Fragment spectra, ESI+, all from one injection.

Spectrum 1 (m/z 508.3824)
+++, above 50% of base peak: 171.1387 [C10H19O2+]
++, 15-50%: 270.2777 [C17H36NO+] / 101.0562 / 73.0290 [C3H5O2+] / 57.0704 [C4H9+]
+, below 15%: 494.1123 / 491.2622 / 188.1211 / 149.0969 [C10H13O+] / 112.0869 / 59.0491 [C3H7O+]
-> C26H54NO8+; most likely C26H50O8 as [M+NH4]+. No structure assigned. (p = 0.92). Retention 12.8 min.
Ranked candidates for C26H50O8 [M+NH4]+: CCCCC(CC)C(=O)OCCOCCOCCOCCOCCOC(=O)C(CC)CCCC, p=46%; CCCCCCCC(=O)OCCOCCOCCOCCOCCOC(=O)C(CC)CCCC, p=3%; not listed, p=51%

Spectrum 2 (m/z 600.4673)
+++, above 50% of base peak: 89.0593 [C4H9O2+] / 57.0705 [C4H9+]
++, 15-50%: 71.0858 [C5H11+]
+, below 15%: 255.1332 / 210.9749 / 178.1133 / 133.0861 [C6H13O3+] / 91.0641 / 85.1020 [C6H13+] / 55.0548 [C4H7+]
-> Formula C30H62O10, ion [M+NH4]+. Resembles Polidocanol (CCCCCCCCCCCCOCCOCCOCCOCCOCCOCCOCCOCCOCCO) but not peak for peak; possibly an isomer. Branching and double-bond position are not determined by this spectrum. Class: Organooxygen compounds. Retention 10.8 min.

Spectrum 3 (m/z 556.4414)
+++, above 50% of base peak: 539.4155 [C28H59O9+ (NH3 lost)] / 371.2280 [C16H35O9+] / 257.2464 [C16H33O2+] / 213.2226 / 133.0850 [C6H13O3+] / 89.0602 [C4H9O2+]
++, 15-50%: 556.4382 [precursor] / 540.4102 [C27H58NO9+ (CH4 lost)] / 391.1949 / 387.1784 / 309.1874 / 265.1552 / 258.2478 / 177.1129 [C8H17O4+] / 85.0992 / 73.0637 [C4H9O+] / 71.0843 / 57.0695 [C4H9+]
-> Ion formula C28H62NO9+; adduct and structure open. Likely class: Organooxygen compounds. (p = 1.00). Retention 10.9 min.

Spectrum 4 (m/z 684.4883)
+++, above 50% of base peak: 171.1383 [C10H19O2+] / 57.0707 [C4H9+]
++, 15-50%: 172.1406
+, below 15%: 597.3666 / 87.0453 / 73.0294 / 58.0644
-> C34H70NO12+; most likely C34H66O12 as [M+NH4]+. No structure assigned. (p = 0.95). Retention 12.1 min.
Ranked candidates for C34H66O12 [M+NH4]+: CCCCC(CC)C(=O)OCCOCCOCCOCCOCCOCCOCCOCCOCCOC(=O)C(CC)CCCC, p=43%; CCCCCCCC(=O)OCCOCCOCCOCCOCCOCCOCCOCCOCCOC(=O)C(CC)CCCC, p=7%; CCCCCCCC(=O)OCCOCCOCCOCCOCCOCCOCCOCCOCCOC(=O)CCCCCCC, p=4%; not listed, p=46%

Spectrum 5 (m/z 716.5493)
+++, above 50% of base peak: 89.0600 [C4H9O2+]
++, 15-50%: 177.1129 [C8H17O4+] / 133.0877 / 125.1315 [C9H17+] / 117.0912 [C6H13O2+] / 87.0441 [C4H7O2+] / 57.0702 [C4H9+]
+, below 15%: 685.8809 / 235.0673 / 184.0714 / 174.1296 / 127.1461 / 111.1167 [C8H15+] / 71.0860 [C5H11+]
-> Ion formula C36H78NO12+; adduct and structure open. Likely class: Organooxygen compounds. (p = 0.99). Retention 12.4 min.

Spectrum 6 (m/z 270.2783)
+++, above 50% of base peak: 270.2797 [precursor]
++, 15-50%: 85.1004 [C6H13+] / 57.0697 [C4H9+]
+, below 15%: 217.1569 / 213.0030 / 197.1277 / 152.1397 / 109.1016 [C8H13+] / 108.0795 / 102.0903 [C5H12NO+] / 87.0426
-> Ion formula C17H36NO+; adduct and structure open. (p = 0.94). Retention 11.8 min.
Ranked candidates for C17H35NO [M+H]+: N-dodecylpentanamide, CCCCCCCCCCCCNC(=O)CCCC, p=16%; Capsi-amide, CC(=O)NCCCCCCCCCCCCC(C)C, p=8%; 3-tetradecyl-1,3-oxazolidine, CCCCCCCCCCCCCCN1CCOC1, p=4%; not listed, p=72%

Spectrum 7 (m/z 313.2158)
+++, above 50% of base peak: 225.1624 [C17H21+ (C4H8O2 lost)] / 211.1486 [C16H19+] / 187.1107 [C13H15O+]
++, 15-50%: 313.2133 [precursor] / 269.1881 [C19H25O+ (C2H4O lost)] / 267.2146 / 267.1716 / 257.1010 / 249.1611 / 228.1488 / 195.1137 / 159.1179 / 157.1005 [C12H13+] / 147.1166 [C11H15+] / 134.1164 / 102.0894 / 99.0795 [C6H11O+] / 95.0839
-> Ion formula C21H29O2+; adduct and structure open. (p = 0.96). Retention 11.2 min.
Ranked candidates for C21H30O3 [M+H-H2O]+: 11alpha,12alpha-Epoxy-5beta-pregnane-3,20-dione, CC(=O)C1CCC2C3CCC4CC(=O)CCC4(C)C3C3OC3C12C, p=10%; not listed, p=90%

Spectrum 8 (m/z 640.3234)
+++, above 50% of base peak: 640.3235 [precursor]
+, below 15%: 622.3135 [C32H41FN7O5+ (H2O lost)] / 615.3497 / 439.2514 / 235.1153 [C6H15N6O4+] / 139.0351 / 135.0413 / 89.0580 / 87.0426
-> Best formula C32H42FN7O6 as [M+H]+; not identified further. Retention 10.9 min.

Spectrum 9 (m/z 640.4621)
+++, above 50% of base peak: 171.1382 [C10H19O2+]
++, 15-50%: 640.4627 [precursor]
+, below 15%: 175.1299 / 58.0739
-> C32H66NO11+; most likely C32H62O11 as [M+NH4]+. No structure assigned. Likely class: Fatty Acyls. (p = 0.94). Retention 12.3 min.
Ranked candidates for C32H62O11 [M+NH4]+: CCCCCCCC(=O)OCCOCCOCCOCCOCCOCCOCCOCCOC(=O)CCCCCCC, p=49%; CCCCCCCC(=O)OCCOCCOCCOCCOCCOCCOCCOCCOC(=O)C(CC)CCCC, p=5%; not listed, p=46%

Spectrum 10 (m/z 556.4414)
+++, above 50% of base peak: 540.4167 / 539.4115 [C28H59O9+ (NH3 lost)] / 327.1976 / 177.1138 [C11H15NO+•] / 133.0853 [C6H13O3+] / 117.0913 [C6H13O2+] / 89.0591 [C4H9O2+]
++, 15-50%: 541.4152 / 371.2292 [C16H35O9+] / 301.2713 / 257.2482 [C16H33O2+] / 221.1365 / 91.0632 / 87.0428 / 73.0649 [C4H9O+] / 71.0853 [C5H11+] / 57.0704 [C4H9+]
+, below 15%: 302.2745
-> Ion formula C28H62NO9+; adduct and structure open. (p = 1.00). Retention 10.8 min.

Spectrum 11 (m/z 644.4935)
+++, above 50% of base peak: 644.4943 [precursor] / 627.4719 / 177.1126 [C8H17O4+] / 133.0864 [C6H13O3+] / 89.0593 [C4H9O2+]
++, 15-50%: 628.4697 / 397.2396 / 265.1660 [C15H23NO3+•] / 257.2459 [C16H33O2+] / 221.1349 / 169.2003 / 157.0850 [C8H13O3+] / 128.1504 / 117.0907 [C6H13O2+] / 71.0857 [C5H11+] / 57.0703 [C4H9+]
+, below 15%: 309.7857 / 263.1277 [C15H19O4+]
-> Ion formula C32H70NO11+; adduct and structure open. Likely class: Organooxygen compounds. (p = 0.98). Retention 10.8 min.

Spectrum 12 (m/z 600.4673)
+++, above 50% of base peak: 89.0601 [C4H9O2+] / 71.0858 [C5H11+] / 57.0696 [C4H9+]
++, 15-50%: 133.0846 / 117.0899 [C6H13O2+] / 87.0428 / 85.1001 [C6H13+]
+, below 15%: 537.7958 / 535.1225 / 405.9778 / 355.0778 / 243.0980 / 195.1221 [C8H19O5+] / 169.1947 [C12H25+] / 133.0657 / 87.0939
-> Formula C30H62O10, ion [M+NH4]+. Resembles Polidocanol (CCCCCCCCCCCCOCCOCCOCCOCCOCCOCCOCCOCCOCCO) but not peak for peak; possibly an isomer. Branching and double-bond position are not determined by this spectrum. Belongs to Organooxygen compounds. Retention 10.9 min.

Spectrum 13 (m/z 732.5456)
+++, above 50% of base peak: 89.0599 [C4H9O2+] / 57.0702 [C4H9+]
++, 15-50%: 133.0859 [C6H13O3+] / 85.1018 [C6H13+] / 71.0861 [C5H11+]
+, below 15%: 177.1130 [C8H17O4+] / 135.1006 [C6H15O3+] / 131.0704 [C6H11O3+] / 118.0956 / 117.0924 / 113.1314 [C8H17+] / 97.1009 [C7H13+] / 91.0740 / 90.0633 / 87.0445 [C4H7O2+] / 73.0642 [C4H9O+] / 69.0700 [C5H9+]
-> C36H78NO13+; most likely C36H74O13 as [M+NH4]+. No structure assigned. Likely class: Organooxygen compounds. (p = 0.90). Retention 10.8 min.
Ranked candidates for C36H74O13 [M+NH4]+: CCCCCCCCCCCCOCCOCCOCCOCCOCCOCCOCCOCCOCCOCCOCCOCCO, p=46%; not listed, p=54%

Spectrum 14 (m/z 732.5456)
+++, above 50% of base peak: 89.0589 [C4H9O2+]
++, 15-50%: 87.0437 [C4H7O2+] / 73.0644 [C4H9O+] / 57.0696 [C4H9+]
+, below 15%: 463.7980 / 387.1510 [C14H27O12+] / 177.1122 [C8H17O4+] / 169.1939 [C12H25+] / 133.0854 [C6H13O3+] / 99.1154 / 90.0618 / 85.1007 [C6H13+] / 71.0851 [C5H11+] / 58.0737
-> C36H78NO13+; most likely C36H74O13 as [M+NH4]+. No structure assigned. Likely class: Organooxygen compounds. (p = 0.95). Retention 10.9 min.
Ranked candidates for C36H74O13 [M+NH4]+: CCCCCCCCCCCCOCCOCCOCCOCCOCCOCCOCCOCCOCCOCCOCCOCCO, p=45%; not listed, p=55%

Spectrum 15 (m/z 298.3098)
+++, above 50% of base peak: 65.0387 [C5H5+]
++, 15-50%: 165.0702 / 156.0923 / 106.0730 / 55.0531 [C4H7+]
-> Ion formula C19H40NO+; adduct and structure open. (p = 0.95). Retention 11.8 min.

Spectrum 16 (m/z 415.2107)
+++, above 50% of base peak: 119.0846 [C9H11+]
++, 15-50%: 121.0305 / 117.0709 / 104.0621 [C8H8+•] / 103.0533 [C8H7+] / 91.0543 [C7H7+] / 81.0704 [C6H9+] / 69.0695 [C5H9+] / 55.9570
+, below 15%: 318.2025 / 227.1013 / 133.0343 / 125.0644 / 120.0888 / 112.9919 / 97.9662
-> Ion formula C24H31O6+; adduct and structure open. (p = 0.97). Retention 12.5 min.
Ranked candidates for C24H32O7 [M+H-H2O]+: Schizandrin, COc1cc2c(c(OC)c1OC)-c1c(cc(OC)c(OC)c1OC)CC(C)(O)C(C)C2, p=30%; not listed, p=70%

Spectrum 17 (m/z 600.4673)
+++, above 50% of base peak: 600.4661 [precursor] / 583.4394 [C30H63O10+ (NH3 lost)] / 177.1118 [C8H17O4+] / 133.0858 [C6H13O3+] / 89.0590 [C4H9O2+]
++, 15-50%: 584.4462 / 539.4158 [C28H59O9+ (C2H7NO lost)] / 407.3332 / 309.1897 [C14H29O7+] / 301.2731 [C18H37O3+] / 221.1416 [C13H19NO2+•] / 171.0256 / 85.1002 [C6H13+] / 71.0854 [C5H11+]
+, below 15%: 434.3491 / 102.0646 / 87.0448 [C4H7O2+] / 57.0699 [C4H9+]
-> Ion formula C30H66NO10+; adduct and structure open. Likely class: Organooxygen compounds. (p = 1.00). Retention 10.8 min.

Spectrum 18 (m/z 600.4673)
+++, above 50% of base peak: 600.4693 [precursor] / 583.4424 [C30H63O10+ (NH3 lost)] / 133.0855 [C6H13O3+] / 89.0586 [C4H9O2+]
++, 15-50%: 584.4377 [C29H62NO10+ (CH4 lost)] / 540.4203 / 497.3915 / 415.2530 [C18H39O10+] / 353.2115 / 257.2438 / 169.1953 [C12H25+] / 117.0890 / 99.1152 / 85.1012 [C6H13+] / 80.0588 / 71.0855 [C5H11+]
+, below 15%: 309.1860 / 177.1110 [C8H17O4+]
-> Ion formula C30H66NO10+; adduct and structure open. (p = 1.00). Retention 10.9 min.

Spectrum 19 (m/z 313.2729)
+++, above 50% of base peak: 57.0703 [C4H9+]
++, 15-50%: 166.0758 / 155.0856 / 144.0554 / 128.0610 / 118.0762 / 106.0532 / 104.0597 / 79.0550 [C6H7+] / 77.0383 [C6H5+] / 69.0703 [C5H9+] / 57.0342 [C3H5O+] / 55.0547 [C4H7+]
+, below 15%: 159.1147 / 107.0855 [C8H11+] / 106.0737 / 89.0586 / 56.0575
-> Ion formula C19H37O3+; adduct and structure open. (p = 0.91). Retention 12.5 min.

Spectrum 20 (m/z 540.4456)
+++, above 50% of base peak: 274.1479 / 89.0611 / 59.0487 [C3H7O+] / 57.0702 [C4H9+]
++, 15-50%: 117.0899 [C6H13O2+] / 85.1028 / 71.0857 [C5H11+] / 69.0693 [C5H9+] / 58.0743
+, below 15%: 427.2498 / 133.0822
-> C28H62NO8+; most likely C28H58O8 as [M+NH4]+. No structure assigned. Likely class: Organooxygen compounds. (p = 0.94). Retention 12.7 min.
Ranked candidates for C28H58O8 [M+NH4]+: CCCCCCCCCCCCCCOCCOCCOCCOCCOCCOCCOCCO, p=13%; CCCCCCCCCCOCC(C)OCC(C)OCC(C)OCC(C)OCCOCCOCCO (in silico), p=10%; CCCCCCCCCCCCOCC(C)OCC(C)OCCOCCOCCOCCOCCO, p=7%; not listed, p=70%

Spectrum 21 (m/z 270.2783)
+++, above 50% of base peak: 211.0915 / 72.0812 [C4H10N+] / 69.0698 [C5H9+] / 69.0335 [C4H5O+] / 58.0643 [C3H8N+] / 57.0705 [C4H9+] / 55.0555
++, 15-50%: 253.1489 / 172.8568
+, below 15%: 91.0565 / 79.0534 [C6H7+]
-> Ion formula C17H36NO+; adduct and structure open. (p = 0.96). Retention 12.3 min.

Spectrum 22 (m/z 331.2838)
+++, above 50% of base peak: 67.0546 [C5H7+] / 57.0704 [C4H9+]
++, 15-50%: 242.1215 / 93.0682 / 81.0708 [C6H9+] / 73.0302 / 69.0703 [C5H9+] / 58.0725
+, below 15%: 208.1190 / 183.0826 / 173.1169 [C9H17O3+] / 129.0687
-> Ion formula C19H39O4+; adduct and structure open. (p = 0.94). Retention 12.5 min.

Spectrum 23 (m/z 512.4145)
+++, above 50% of base peak: 89.0592 [C4H9O2+]
++, 15-50%: 178.1142 / 133.0850 [C6H13O3+] / 117.0899 [C6H13O2+] / 98.1045 / 85.1008 [C6H13+] / 57.0704 [C4H9+]
+, below 15%: 495.3863 [C26H55O8+ (NH3 lost)] / 298.3098 / 221.1342 / 177.1124 [C8H17O4+] / 99.1160 [C7H15+] / 90.0638 / 74.0958
-> Best ion formula, uncertain: C26H58NO8+. (p = 0.89). Retention 11.0 min.

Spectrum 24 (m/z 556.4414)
+++, above 50% of base peak: 374.1555 / 142.1147 / 89.0595 [C4H9O2+] / 85.1009 [C6H13+] / 74.0683 / 73.0270 / 71.0854 [C5H11+] / 57.0690 [C4H9+] / 55.0537 [C4H7+]
++, 15-50%: 197.1167 [C11H17O3+] / 72.0886
+, below 15%: 251.1938 / 213.0602 [C6H13O8+]
-> C28H62NO9+; most likely C28H58O9 as [M+NH4]+. No structure assigned. Likely class: Organooxygen compounds. (p = 1.00). Retention 10.8 min.
Ranked candidates for C28H58O9 [M+NH4]+: Octaethylene glycol monododecyl ether, CCCCCCCCCCCCOCCOCCOCCOCCOCCOCCOCCOCCO, p=45%; CCCCCCOCCOCCOCCOCCOCCOCCOCCOCCOCCCCCC, p=4%; not listed, p=51%

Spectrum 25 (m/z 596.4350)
+++, above 50% of base peak: 171.1387 [C10H19O2+]
++, 15-50%: 596.4388 [precursor] / 172.1417
+, below 15%: 527.1167 / 85.1013 [C6H13+] / 73.0290 [C3H5O2+] / 57.0704 [C4H9+]
-> C30H62NO10+; most likely C30H58O10 as [M+NH4]+. No structure assigned. (p = 0.92). Retention 12.5 min.
Ranked candidates for C30H58O10 [M+NH4]+: CCCCC(CC)C(=O)OCCOCCOCCOCCOCCOCCOCCOC(=O)C(CC)CCCC, p=31%; not listed, p=69%

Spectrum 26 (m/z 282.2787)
+++, above 50% of base peak: 55.0549 [C4H7+]
++, 15-50%: 112.9249 / 107.0864 / 72.0452 [C3H6NO+] / 57.0716
+, below 15%: 252.1114 / 173.0736 / 85.0295 / 69.0704 [C5H9+] / 67.0550 [C5H7+] / 58.0756 / 56.0570 / 55.0209
-> Ion formula C18H36NO+; adduct and structure open. (p = 0.98). Retention 12.6 min.

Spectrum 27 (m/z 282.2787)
+++, above 50% of base peak: 109.1005 [C8H13+] / 69.0702 [C5H9+]
++, 15-50%: 83.0504 / 71.0851 [C5H11+] / 55.0532 [C4H7+]
+, below 15%: 142.1232 [C8H16NO+] / 94.0656 [C6H8N+] / 83.0847 [C6H11+]
-> Ion formula C18H36NO+; adduct and structure open. Likely class: Fatty Acyls. (p = 1.00). Retention 12.6 min.

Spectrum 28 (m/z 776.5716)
+++, above 50% of base peak: 89.0597 [C4H9O2+]
++, 15-50%: 133.0855 [C6H13O3+] / 87.0430 [C4H7O2+] / 85.1012 [C6H13+] / 71.0858 [C5H11+] / 57.0708 [C4H9+]
+, below 15%: 467.2053 / 257.2455 / 221.1356 / 219.1186 / 134.0888 / 125.1322 [C9H17+] / 118.0920 / 117.0905 [C6H13O2+] / 113.1316 [C8H17+] / 113.0602 [C6H9O2+] / 99.1159 [C7H15+]
-> C38H82NO14+; most likely C38H78O14 as [M+NH4]+. No structure assigned. (p = 0.91). Retention 10.8 min.
Ranked candidates for C38H78O14 [M+NH4]+: CCCCCCCCCCCCOCCOCCOCCOCCOCCOCCOCCOCCOCCOCCOCCOCCOCCO, p=47%; not listed, p=53%

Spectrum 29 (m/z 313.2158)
+++, above 50% of base peak: 187.1114 [C13H15O+] / 147.1176 [C11H15+]
++, 15-50%: 267.2151 / 255.1718 / 226.1656 / 211.1493 / 188.1189 [C13H16O+•] / 173.1342 / 172.1187 / 170.1905 / 145.1021 / 145.0646 [C10H9O+] / 131.0850 [C10H11+] / 57.0700 [C4H9+]
+, below 15%: 268.2127 / 151.0760 [C9H11O2+] / 110.0588 / 99.0917
-> Ion formula C21H29O2+; adduct and structure open. (p = 0.97). Retention 11.2 min.

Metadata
Organism or sample type: Tolypocladium inflatum
MS platform: 6545 Q-TOF LC/MS
Preparation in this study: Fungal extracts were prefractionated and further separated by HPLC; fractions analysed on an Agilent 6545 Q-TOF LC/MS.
Study design: Prefractions and HPLC fractions from four Tolypocladium fungal species were analysed by LC-MS and molecular networking to find peptaibols and related peptides such as tolypocladamide. The runs include methanol blanks and successive fractionation steps of T. inflatum.
Study: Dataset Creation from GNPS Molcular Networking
